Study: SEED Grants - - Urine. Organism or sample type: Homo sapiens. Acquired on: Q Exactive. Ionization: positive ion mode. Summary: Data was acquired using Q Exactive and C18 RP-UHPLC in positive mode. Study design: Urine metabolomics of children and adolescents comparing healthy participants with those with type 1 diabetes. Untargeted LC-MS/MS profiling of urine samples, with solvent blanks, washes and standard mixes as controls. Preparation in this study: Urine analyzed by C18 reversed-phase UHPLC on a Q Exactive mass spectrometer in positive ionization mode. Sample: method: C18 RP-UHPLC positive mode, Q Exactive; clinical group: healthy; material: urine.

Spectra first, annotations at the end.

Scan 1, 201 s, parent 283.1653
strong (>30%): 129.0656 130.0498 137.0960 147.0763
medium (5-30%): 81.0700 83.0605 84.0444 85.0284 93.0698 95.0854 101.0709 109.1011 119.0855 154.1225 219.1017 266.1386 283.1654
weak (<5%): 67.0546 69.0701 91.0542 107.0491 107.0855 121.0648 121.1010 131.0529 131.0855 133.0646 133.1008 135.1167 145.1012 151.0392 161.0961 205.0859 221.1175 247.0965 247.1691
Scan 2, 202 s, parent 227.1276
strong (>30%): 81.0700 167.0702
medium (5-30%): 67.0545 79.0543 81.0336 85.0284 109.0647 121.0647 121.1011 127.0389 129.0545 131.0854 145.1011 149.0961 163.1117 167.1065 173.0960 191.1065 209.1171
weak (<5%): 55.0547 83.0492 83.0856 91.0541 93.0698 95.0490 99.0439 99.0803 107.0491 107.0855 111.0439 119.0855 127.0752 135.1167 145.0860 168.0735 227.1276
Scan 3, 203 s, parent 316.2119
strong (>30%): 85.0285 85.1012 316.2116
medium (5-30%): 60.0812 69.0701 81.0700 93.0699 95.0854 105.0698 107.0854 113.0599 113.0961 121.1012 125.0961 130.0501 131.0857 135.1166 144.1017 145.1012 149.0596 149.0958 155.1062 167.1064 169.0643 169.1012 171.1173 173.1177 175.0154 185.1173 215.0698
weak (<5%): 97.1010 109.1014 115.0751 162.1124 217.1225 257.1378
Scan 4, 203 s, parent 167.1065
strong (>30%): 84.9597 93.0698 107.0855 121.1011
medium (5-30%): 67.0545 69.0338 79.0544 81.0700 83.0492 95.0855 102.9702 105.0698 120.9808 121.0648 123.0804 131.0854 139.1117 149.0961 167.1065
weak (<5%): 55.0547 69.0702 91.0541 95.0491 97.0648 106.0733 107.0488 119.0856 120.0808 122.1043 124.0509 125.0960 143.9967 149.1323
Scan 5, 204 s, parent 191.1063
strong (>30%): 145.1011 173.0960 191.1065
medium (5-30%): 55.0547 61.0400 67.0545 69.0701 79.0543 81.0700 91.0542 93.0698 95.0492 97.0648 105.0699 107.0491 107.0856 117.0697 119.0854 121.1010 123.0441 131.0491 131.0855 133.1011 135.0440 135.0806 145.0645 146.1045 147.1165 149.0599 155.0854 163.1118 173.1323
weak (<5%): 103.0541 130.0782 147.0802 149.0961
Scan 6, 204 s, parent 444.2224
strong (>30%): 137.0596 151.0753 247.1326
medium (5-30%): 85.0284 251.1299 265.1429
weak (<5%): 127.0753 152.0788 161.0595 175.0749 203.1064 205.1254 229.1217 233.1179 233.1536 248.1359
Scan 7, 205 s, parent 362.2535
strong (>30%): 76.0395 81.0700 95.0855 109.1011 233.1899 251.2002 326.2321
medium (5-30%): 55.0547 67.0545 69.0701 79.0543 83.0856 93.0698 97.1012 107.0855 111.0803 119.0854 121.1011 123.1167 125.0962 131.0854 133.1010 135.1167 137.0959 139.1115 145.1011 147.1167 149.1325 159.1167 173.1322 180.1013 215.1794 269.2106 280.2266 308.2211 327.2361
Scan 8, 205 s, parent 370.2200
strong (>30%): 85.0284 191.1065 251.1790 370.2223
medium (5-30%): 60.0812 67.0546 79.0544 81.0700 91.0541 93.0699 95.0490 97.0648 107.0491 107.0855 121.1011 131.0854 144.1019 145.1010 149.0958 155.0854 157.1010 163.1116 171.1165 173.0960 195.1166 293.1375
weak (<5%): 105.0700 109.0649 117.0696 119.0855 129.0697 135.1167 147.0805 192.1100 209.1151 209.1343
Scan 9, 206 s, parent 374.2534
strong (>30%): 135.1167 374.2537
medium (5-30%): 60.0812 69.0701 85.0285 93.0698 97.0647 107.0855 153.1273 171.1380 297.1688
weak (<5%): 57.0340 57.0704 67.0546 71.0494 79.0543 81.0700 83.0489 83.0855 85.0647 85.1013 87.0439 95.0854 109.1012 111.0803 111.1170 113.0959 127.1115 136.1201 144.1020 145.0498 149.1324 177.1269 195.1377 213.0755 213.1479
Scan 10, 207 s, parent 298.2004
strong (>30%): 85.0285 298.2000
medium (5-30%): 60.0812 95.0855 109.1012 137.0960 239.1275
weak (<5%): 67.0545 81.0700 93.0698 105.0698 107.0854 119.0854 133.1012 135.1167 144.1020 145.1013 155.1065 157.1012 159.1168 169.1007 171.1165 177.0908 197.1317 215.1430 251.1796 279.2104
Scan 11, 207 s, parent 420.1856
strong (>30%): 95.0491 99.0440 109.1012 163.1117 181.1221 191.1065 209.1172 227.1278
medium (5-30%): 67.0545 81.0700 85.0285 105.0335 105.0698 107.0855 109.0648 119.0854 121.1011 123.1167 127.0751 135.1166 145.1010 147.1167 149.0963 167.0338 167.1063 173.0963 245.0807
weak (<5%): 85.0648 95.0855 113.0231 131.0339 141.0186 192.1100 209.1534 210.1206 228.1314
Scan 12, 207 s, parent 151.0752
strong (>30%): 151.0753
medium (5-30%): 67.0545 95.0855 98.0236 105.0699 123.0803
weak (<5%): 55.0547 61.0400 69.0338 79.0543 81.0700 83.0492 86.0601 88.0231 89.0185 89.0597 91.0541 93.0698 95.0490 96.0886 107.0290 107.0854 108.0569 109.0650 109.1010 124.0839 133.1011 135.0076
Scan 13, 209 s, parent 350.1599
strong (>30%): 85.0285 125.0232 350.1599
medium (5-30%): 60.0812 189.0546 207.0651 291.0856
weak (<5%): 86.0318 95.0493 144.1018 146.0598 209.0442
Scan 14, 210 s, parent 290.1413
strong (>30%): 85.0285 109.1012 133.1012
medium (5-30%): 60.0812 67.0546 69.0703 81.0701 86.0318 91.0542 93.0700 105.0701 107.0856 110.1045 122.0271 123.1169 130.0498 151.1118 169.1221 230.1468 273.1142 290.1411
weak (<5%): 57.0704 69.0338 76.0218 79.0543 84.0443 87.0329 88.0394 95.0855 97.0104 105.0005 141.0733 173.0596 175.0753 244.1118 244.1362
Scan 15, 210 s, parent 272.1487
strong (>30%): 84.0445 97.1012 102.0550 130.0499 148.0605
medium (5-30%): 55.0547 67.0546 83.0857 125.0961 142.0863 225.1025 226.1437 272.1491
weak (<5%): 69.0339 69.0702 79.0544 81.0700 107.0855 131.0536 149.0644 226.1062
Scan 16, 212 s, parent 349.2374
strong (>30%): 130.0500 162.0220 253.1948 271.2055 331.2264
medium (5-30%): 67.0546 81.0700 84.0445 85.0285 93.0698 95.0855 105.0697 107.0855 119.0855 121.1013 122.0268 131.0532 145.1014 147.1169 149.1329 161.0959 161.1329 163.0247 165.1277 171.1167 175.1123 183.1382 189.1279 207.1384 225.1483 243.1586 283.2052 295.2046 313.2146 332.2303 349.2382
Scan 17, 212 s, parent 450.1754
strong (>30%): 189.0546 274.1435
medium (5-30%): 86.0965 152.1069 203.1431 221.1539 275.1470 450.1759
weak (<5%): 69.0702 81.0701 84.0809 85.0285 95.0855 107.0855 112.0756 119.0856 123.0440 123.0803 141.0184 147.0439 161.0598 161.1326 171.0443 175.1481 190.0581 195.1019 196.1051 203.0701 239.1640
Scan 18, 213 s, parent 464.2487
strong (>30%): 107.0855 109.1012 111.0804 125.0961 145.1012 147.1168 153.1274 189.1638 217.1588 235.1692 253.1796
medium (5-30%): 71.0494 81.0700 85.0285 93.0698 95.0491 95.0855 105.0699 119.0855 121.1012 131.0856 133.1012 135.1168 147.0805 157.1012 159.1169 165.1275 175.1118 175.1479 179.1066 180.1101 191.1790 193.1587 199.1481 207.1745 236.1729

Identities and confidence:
1 (283.1653): Composition C14H23N2O4+; not identified further. Estimated probability 0.99.
Annotated peaks: m/z 67.0546 C5H7+; m/z 81.0700 C6H9+; m/z 83.0605 C4H7N2+; m/z 84.0444 C4H6NO+; m/z 85.0284 C4H5O2+; m/z 93.0698 C7H9+; m/z 95.0854 C7H11+; m/z 101.0709 C4H9N2O+; m/z 107.0491 C7H7O+; m/z 109.1011 C8H13+; m/z 119.0855 C9H11+; m/z 129.0656 C5H9N2O2+; m/z 130.0498 C5H8NO3+; m/z 137.0960 C9H13O+; m/z 147.0763 C5H11N2O3+; m/z 154.1225 C9H16NO+; m/z 219.1017 C13H15O3+ (loss of CH8N2O); m/z 266.1386 C14H20NO4+ (loss of NH3); m/z 283.1654 C14H23N2O4+ (precursor)
2 (227.1276): Composition C12H19O4+; not identified further.
Annotated peaks: m/z 67.0545 C5H7+; m/z 79.0543 C6H7+; m/z 81.0336 C5H5O+; m/z 81.0700 C6H9+; m/z 85.0284 C4H5O2+; m/z 93.0698 C7H9+; m/z 107.0855 C8H11+; m/z 109.0647 C7H9O+; m/z 111.0439 C6H7O2+; m/z 121.0647 C8H9O+; m/z 121.1011 C9H13+; m/z 127.0389 C6H7O3+; m/z 129.0545 C6H9O3+ (loss of C6H10O); m/z 131.0854 C10H11+ (loss of C2H8O4); m/z 145.1011 C11H13+ (loss of CH6O4); m/z 149.0961 C10H13O+ (loss of C2H6O3); m/z 163.1117 C11H15O+ (loss of CH2O2 + H2O); m/z 167.0702 C9H11O3+ (loss of C3H8O); m/z 167.1065 C10H15O2+ (loss of C2H4O2); m/z 173.0960 C12H13O+ (loss of 3 H2O); m/z 191.1065 C12H15O2+ (loss of 2 H2O); m/z 209.1171 C12H17O3+ (loss of H2O); m/z 227.1276 C12H19O4+ (precursor)
3 (316.2119): Lipid: CAR 9:1;O (C16H29NO5, [M+H]+).
Annotated peaks: m/z 60.0812 C3H10N+; m/z 69.0701 C5H9+; m/z 81.0700 C6H9+; m/z 85.0285 C4H5O2+; m/z 85.1012 C6H13+; m/z 93.0699 C7H9+; m/z 95.0854 C7H11+; m/z 97.1010 C7H13+; m/z 105.0698 C8H9+; m/z 107.0854 C8H11+; m/z 109.1014 C8H13+; m/z 113.0599 C6H9O2+; m/z 113.0961 C7H13O+; m/z 115.0751 C6H11O2+; m/z 121.1012 C9H13+; m/z 125.0961 C8H13O+; m/z 130.0501 C5H8NO3+; m/z 131.0857 C10H11+; m/z 135.1166 C10H15+; m/z 144.1017 C7H14NO2+; m/z 145.1012 C11H13+; m/z 149.0596 C9H9O2+; m/z 149.0958 C10H13O+; m/z 155.1062 C9H15O2+; m/z 162.1124 C7H16NO3+; m/z 167.1064 C10H15O2+; m/z 169.0643 C12H9O+; m/z 169.1012 C13H13+; m/z 171.1173 C13H15+; m/z 173.1177 C9H17O3+; m/z 185.1173 C10H17O3+; m/z 217.1225 C14H17O2+ (loss of C2H13NO3); m/z 257.1378 C13H21O5+ (loss of C3H9N); m/z 316.2116 C16H30NO5+ (precursor)
4 (167.1065): Composition C10H15O2+; not identified further.
Annotated peaks: m/z 67.0545 C5H7+; m/z 69.0338 C4H5O+ (loss of C6H10O); m/z 69.0702 C5H9+ (loss of C5H6O2); m/z 79.0544 C6H7+ (loss of C4H8O2); m/z 81.0700 C6H9+ (loss of C4H6O2); m/z 83.0492 C5H7O+ (loss of C5H8O); m/z 91.0541 C7H7+ (loss of C3H8O2); m/z 93.0698 C7H9+ (loss of C3H6O2); m/z 95.0855 C7H11+ (loss of C3H4O2); m/z 105.0698 C8H9+ (loss of C2H6O2); m/z 107.0855 C8H11+ (loss of C2H4O2); m/z 121.0648 C8H9O+ (loss of C2H6O); m/z 121.1011 C9H13+ (loss of CH2O2); m/z 123.0804 C8H11O+ (loss of C2H4O); m/z 131.0854 C10H11+ (loss of 2 H2O); m/z 139.1117 C9H15O+ (loss of CO); m/z 149.0961 C10H13O+ (loss of H2O); m/z 167.1065 C10H15O2+ (precursor)
5 (191.1063): Composition C12H15O2+; not identified further.
Annotated peaks: m/z 55.0547 C4H7+; m/z 67.0545 C5H7+; m/z 69.0701 C5H9+; m/z 79.0543 C6H7+; m/z 81.0700 C6H9+; m/z 91.0542 C7H7+; m/z 93.0698 C7H9+ (loss of C5H6O2); m/z 95.0492 C6H7O+ (loss of C6H8O); m/z 97.0648 C6H9O+ (loss of C6H6O); m/z 103.0541 C8H7+ (loss of C4H8O2); m/z 105.0699 C8H9+ (loss of C4H6O2); m/z 107.0491 C7H7O+ (loss of C5H8O); m/z 107.0856 C8H11+ (loss of C4H4O2); m/z 117.0697 C9H9+ (loss of C3H6O2); m/z 119.0854 C9H11+ (loss of C3H4O2); m/z 121.1010 C9H13+ (loss of C3H2O2); m/z 123.0441 C7H7O2+ (loss of C5H8); m/z 131.0491 C9H7O+ (loss of C3H8O); m/z 131.0855 C10H11+ (loss of C2H4O2); m/z 133.1011 C10H13+ (loss of C2H2O2); m/z 135.0440 C8H7O2+ (loss of C4H8); m/z 135.0806 C9H11O+ (loss of C3H4O); m/z 145.0645 C10H9O+ (loss of C2H6O); m/z 145.1011 C11H13+ (loss of CH2O2); m/z 147.0802 C10H11O+ (loss of C2H4O); m/z 147.1165 C11H15+ (loss of CO2); m/z 149.0599 C9H9O2+ (loss of C3H6); m/z 149.0961 C10H13O+ (loss of C2H2O); m/z 155.0854 C12H11+ (loss of 2 H2O); m/z 163.1118 C11H15O+ (loss of CO); m/z 173.0960 C12H13O+ (loss of H2O); m/z 191.1065 C12H15O2+ (precursor)
6 (444.2224): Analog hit: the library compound | COc1c(CCC(=O)O)cccc1OC1OC(CO)C(O)C(O)C1O | [M+NH4]+ | delta +68.0626 | +C5H8. Ion C21H34NO9+, neutral C21H30O9. The link is tentative.
Annotated peaks: m/z 85.0284 C4H5O2+; m/z 137.0596 C8H9O2+; m/z 151.0753 C9H11O2+; m/z 247.1326 C15H19O3+; m/z 265.1429 C15H21O4+
7 (362.2535): C18H36NO6+; most likely C18H35NO6 as [M+H]+. No structure assigned. Class: Carboxylic acids and derivatives. Estimated probability 0.99.
Possible structures for C18H35NO6 [M+H]+ (probability): 0.16 O=C(O)CNC(=O)CCCCCCCC(O)C(O)CCCCCCO (in silico); 0.84 none of these
Annotated peaks: m/z 55.0547 C4H7+; m/z 67.0545 C5H7+; m/z 69.0701 C5H9+; m/z 76.0395 C2H6NO2+; m/z 79.0543 C6H7+; m/z 81.0700 C6H9+; m/z 83.0856 C6H11+; m/z 93.0698 C7H9+; m/z 95.0855 C7H11+; m/z 97.1012 C7H13+; m/z 107.0855 C8H11+; m/z 109.1011 C8H13+; m/z 111.0803 C7H11O+; m/z 119.0854 C9H11+; m/z 121.1011 C9H13+; m/z 123.1167 C9H15+; m/z 125.0962 C8H13O+; m/z 131.0854 C10H11+; m/z 133.1010 C10H13+; m/z 135.1167 C10H15+; m/z 137.0959 C9H13O+; m/z 139.1115 C9H15O+; m/z 145.1011 C11H13+; m/z 147.1167 C11H15+; m/z 149.1325 C11H17+; m/z 159.1167 C12H15+; m/z 173.1322 C13H17+; m/z 180.1013 C10H14NO2+; m/z 215.1794 C16H23+; m/z 233.1899 C16H25O+; m/z 251.2002 C16H27O2+; m/z 269.2106 C16H29O3+ (loss of C2H7NO3); m/z 280.2266 C17H30NO2+ (loss of CH6O4); m/z 308.2211 C18H30NO3+ (loss of 3 H2O); m/z 326.2321 C18H32NO4+ (loss of 2 H2O)
8 (370.2200): Fragments are those of a acylcarnitine. Mass fits CAR 12:3;O2, C19H31NO6, as [M+H]+. The places of the oxygens and of any double bond are not determined.
Annotated peaks: m/z 60.0812 C3H10N+; m/z 67.0546 C5H7+; m/z 79.0544 C6H7+; m/z 81.0700 C6H9+; m/z 85.0284 C4H5O2+; m/z 91.0541 C7H7+; m/z 93.0699 C7H9+; m/z 95.0490 C6H7O+; m/z 97.0648 C6H9O+; m/z 107.0491 C7H7O+; m/z 107.0855 C8H11+; m/z 117.0696 C9H9+; m/z 119.0855 C9H11+; m/z 121.1011 C9H13+; m/z 129.0697 C10H9+; m/z 131.0854 C10H11+; m/z 135.1167 C10H15+; m/z 144.1019 C7H14NO2+; m/z 145.1010 C11H13+; m/z 147.0805 C10H11O+; m/z 149.0958 C10H13O+; m/z 155.0854 C12H11+; m/z 157.1010 C12H13+; m/z 163.1116 C11H15O+; m/z 171.1165 C13H15+; m/z 173.0960 C12H13O+; m/z 191.1065 C12H15O2+; m/z 195.1166 C15H15+; m/z 293.1375 C16H21O5+ (loss of C3H11NO); m/z 370.2223 C19H32NO6+ (precursor)
9 (374.2534): Level 3: CAR 12:1;O2 | C19H35NO6 | [M+H]+.
Annotated peaks: m/z 57.0340 C3H5O+; m/z 57.0704 C4H9+; m/z 60.0812 C3H10N+; m/z 67.0546 C5H7+; m/z 69.0701 C5H9+; m/z 71.0494 C4H7O+; m/z 79.0543 C6H7+; m/z 81.0700 C6H9+; m/z 83.0855 C6H11+; m/z 85.0285 C4H5O2+; m/z 85.1013 C6H13+; m/z 93.0698 C7H9+; m/z 95.0854 C7H11+; m/z 97.0647 C6H9O+; m/z 107.0855 C8H11+; m/z 109.1012 C8H13+; m/z 111.0803 C7H11O+; m/z 113.0959 C7H13O+; m/z 127.1115 C8H15O+; m/z 135.1167 C10H15+; m/z 144.1020 C7H14NO2+; m/z 145.0498 C6H9O4+; m/z 149.1324 C11H17+; m/z 153.1273 C10H17O+; m/z 171.1380 C10H19O2+; m/z 177.1269 C12H17O+; m/z 195.1377 C12H19O2+; m/z 213.1479 C12H21O3+; m/z 297.1688 C16H25O5+ (loss of C3H11NO); m/z 374.2537 C19H36NO6+ (precursor)
10 (298.2004): acylcarnitine; CAR 9:2; C16H27NO4; [M+H]+.
Annotated peaks: m/z 60.0812 C3H10N+; m/z 81.0700 C6H9+; m/z 85.0285 C4H5O2+; m/z 95.0855 C7H11+; m/z 109.1012 C8H13+; m/z 137.0960 C9H13O+; m/z 239.1275 C13H19O4+ (loss of C3H9N); m/z 298.2000 C16H28NO4+ (precursor)
11 (420.1856): C18H30NO10+; most likely C18H26O10 as [M+NH4]+. No structure assigned.
Annotated peaks: m/z 67.0545 C5H7+; m/z 81.0700 C6H9+; m/z 85.0285 C4H5O2+; m/z 85.0648 C5H9O+; m/z 95.0491 C6H7O+; m/z 99.0440 C5H7O2+; m/z 105.0335 C7H5O+; m/z 105.0698 C8H9+; m/z 107.0855 C8H11+; m/z 109.0648 C7H9O+; m/z 109.1012 C8H13+; m/z 119.0854 C9H11+; m/z 121.1011 C9H13+; m/z 123.1167 C9H15+; m/z 127.0751 C7H11O2+; m/z 135.1166 C10H15+; m/z 141.0186 C6H5O4+; m/z 145.1010 C11H13+; m/z 147.1167 C11H15+; m/z 149.0963 C10H13O+; m/z 163.1117 C11H15O+; m/z 167.0338 C8H7O4+; m/z 167.1063 C10H15O2+; m/z 173.0963 C12H13O+; m/z 181.1221 C11H17O2+; m/z 191.1065 C12H15O2+; m/z 209.1172 C12H17O3+; m/z 227.1278 C12H19O4+
12 (151.0752): Composition C9H11O2+; not identified further. Co-elutes with 6, which gives this ion as a fragment: possibly formed in the source.
Annotated peaks: m/z 55.0547 C4H7+ (loss of C5H4O2); m/z 67.0545 C5H7+ (loss of C4H4O2); m/z 69.0338 C4H5O+ (loss of C5H6O); m/z 79.0543 C6H7+ (loss of C3H4O2); m/z 81.0700 C6H9+ (loss of C3H2O2); m/z 91.0541 C7H7+ (loss of C2H4O2); m/z 93.0698 C7H9+ (loss of C2H2O2); m/z 95.0855 C7H11+ (loss of C2O2); m/z 105.0699 C8H9+ (loss of CH2O2); m/z 107.0854 C8H11+ (loss of CO2); m/z 123.0803 C8H11O+ (loss of CO); m/z 151.0753 C9H11O2+ (precursor)
13 (350.1599): Composition C18H24NO6+; not identified further.
Annotated peaks: m/z 60.0812 C3H10N+; m/z 85.0285 C4H5O2+; m/z 125.0232 C6H5O3+; m/z 189.0546 C11H9O3+; m/z 207.0651 C11H11O4+; m/z 209.0442 C10H9O5+; m/z 291.0856 C15H15O6+ (loss of C3H9N); m/z 350.1599 C18H24NO6+ (precursor)
14 (290.1413): Best ion formula, uncertain: C13H24NO4S+. This ion alone may not settle the call. Estimated probability 0.83.
Annotated peaks: m/z 57.0704 C4H9+; m/z 60.0812 C3H10N+; m/z 67.0546 C5H7+; m/z 69.0703 C5H9+; m/z 81.0701 C6H9+; m/z 85.0285 C4H5O2+; m/z 88.0394 C3H6NO2+; m/z 91.0542 C7H7+; m/z 93.0700 C7H9+; m/z 95.0855 C7H11+; m/z 105.0701 C8H9+; m/z 107.0856 C8H11+; m/z 109.1012 C8H13+; m/z 122.0271 C3H8NO2S+; m/z 123.1169 C9H15+; m/z 130.0498 C5H8NO3+; m/z 133.1012 C10H13+; m/z 151.1118 C10H15O+; m/z 169.1221 C10H17O2+; m/z 244.1362 C12H22NO2S+ (loss of CH2O2); m/z 273.1142 C13H21O4S+ (loss of NH3); m/z 290.1411 C13H24NO4S+ (precursor)
15 (272.1487): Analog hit: 3-hydroxylauroyl glutamic acid | CCCCCCCCCC(O)CC(=O)NC(CCC(=O)O)C(=O)O | [M+H-H2O]+ | delta -56.0626 | -C4H8. Ion formula C13H22NO5+. Treat the relationship as a lead only.
Annotated peaks: m/z 55.0547 C4H7+; m/z 67.0546 C5H7+; m/z 69.0702 C5H9+; m/z 79.0544 C6H7+; m/z 81.0700 C6H9+; m/z 83.0857 C6H11+; m/z 84.0445 C4H6NO+; m/z 97.1012 C7H13+; m/z 102.0550 C4H8NO2+; m/z 107.0855 C8H11+; m/z 125.0961 C8H13O+; m/z 130.0499 C5H8NO3+; m/z 148.0605 C5H10NO4+; m/z 226.1437 C12H20NO3+ (loss of CH2O2); m/z 272.1491 C13H22NO5+ (precursor)
16 (349.2374): Composition C21H33O4+; not identified further. Possibly formed in the source. Estimated probability 1.00.
Annotated peaks: m/z 67.0546 C5H7+; m/z 81.0700 C6H9+; m/z 85.0285 C4H5O2+; m/z 93.0698 C7H9+; m/z 95.0855 C7H11+; m/z 105.0697 C8H9+; m/z 107.0855 C8H11+; m/z 119.0855 C9H11+; m/z 121.1013 C9H13+; m/z 145.1014 C11H13+; m/z 147.1169 C11H15+; m/z 149.1329 C11H17+; m/z 161.0959 C11H13O+; m/z 161.1329 C12H17+; m/z 165.1277 C11H17O+; m/z 171.1167 C13H15+; m/z 175.1123 C12H15O+; m/z 183.1382 C11H19O2+; m/z 189.1279 C13H17O+; m/z 207.1384 C13H19O2+; m/z 225.1483 C13H21O3+; m/z 243.1586 C13H23O4+; m/z 253.1948 C19H25+ (loss of C2H8O4); m/z 271.2055 C19H27O+ (loss of C2H6O3); m/z 283.2052 C20H27O+ (loss of CH6O3); m/z 295.2046 C21H27O+ (loss of 3 H2O); m/z 313.2146 C21H29O2+ (loss of 2 H2O); m/z 331.2264 C21H31O3+ (loss of H2O); m/z 349.2382 C21H33O4+ (precursor)
17 (450.1754): C22H28NO9+; most likely C22H27NO9 as [M+H]+. No structure assigned.
Possible structures for C22H27NO9 [M+H]+ (probability): 0.19 O=C(O)C1OC(Oc2cc(C=CC=CC(=O)N3CCCCC3)ccc2O)C(O)C(O)C1O; 0.07 O=C(O)C1OC(Oc2ccc(C=CC=CC(=O)N3CCCCC3)cc2O)C(O)C(O)C1O (in silico); 0.74 none of these
Annotated peaks: m/z 86.0965 C5H12N+; m/z 112.0756 C6H10NO+; m/z 123.0440 C7H7O2+; m/z 152.1069 C9H14NO+; m/z 161.0598 C10H9O2+; m/z 161.1326 C12H17+; m/z 189.0546 C11H9O3+; m/z 203.1431 C14H19O+; m/z 221.1539 C14H21O2+; m/z 239.1640 C14H23O3+; m/z 274.1435 C16H20NO3+; m/z 450.1759 C22H28NO9+ (precursor)
18 (464.2487): C21H38NO10+; most likely C21H34O10 as [M+NH4]+. No structure assigned. Estimated probability 0.97.
Annotated peaks: m/z 71.0494 C4H7O+; m/z 81.0700 C6H9+; m/z 85.0285 C4H5O2+; m/z 93.0698 C7H9+; m/z 95.0491 C6H7O+; m/z 95.0855 C7H11+; m/z 105.0699 C8H9+; m/z 107.0855 C8H11+; m/z 109.1012 C8H13+; m/z 111.0804 C7H11O+; m/z 119.0855 C9H11+; m/z 121.1012 C9H13+; m/z 125.0961 C8H13O+; m/z 131.0856 C10H11+; m/z 133.1012 C10H13+; m/z 135.1168 C10H15+; m/z 145.1012 C11H13+; m/z 147.0805 C10H11O+; m/z 147.1168 C11H15+; m/z 153.1274 C10H17O+; m/z 157.1012 C12H13+; m/z 159.1169 C12H15+; m/z 165.1275 C11H17O+; m/z 175.1118 C12H15O+; m/z 175.1479 C13H19+; m/z 179.1066 C11H15O2+; m/z 189.1638 C14H21+; m/z 191.1790 C14H23+; m/z 193.1587 C13H21O+; m/z 199.1481 C15H19+; m/z 207.1745 C14H23O+; m/z 217.1588 C15H21O+; m/z 235.1692 C15H23O2+; m/z 253.1796 C15H25O3+
